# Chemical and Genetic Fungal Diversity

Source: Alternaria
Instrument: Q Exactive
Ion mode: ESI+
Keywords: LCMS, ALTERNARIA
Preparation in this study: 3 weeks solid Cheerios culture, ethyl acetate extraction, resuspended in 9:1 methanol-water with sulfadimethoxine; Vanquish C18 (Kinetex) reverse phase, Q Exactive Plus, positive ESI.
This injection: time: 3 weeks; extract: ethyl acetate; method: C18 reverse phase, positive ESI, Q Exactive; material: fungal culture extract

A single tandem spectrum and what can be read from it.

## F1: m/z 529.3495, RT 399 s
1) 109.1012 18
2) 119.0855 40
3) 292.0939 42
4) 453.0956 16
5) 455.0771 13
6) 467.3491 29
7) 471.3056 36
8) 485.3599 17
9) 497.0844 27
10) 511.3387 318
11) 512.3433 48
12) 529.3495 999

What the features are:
F1 (529.3495): Ion C30H50NaO6+, likely [M+Na]+ of C30H50O6; structure open.
Assigned peaks: 529.3495: C30H50NaO6+ precursor | 511.3387: C30H48NaO5+ (H2O lost) | 485.3599: C29H50NaO4+ (CO2 lost) | 467.3491: C29H48NaO3+ (CH2O3 lost) | 119.0855: C9H11+ | 109.1012: C8H13+
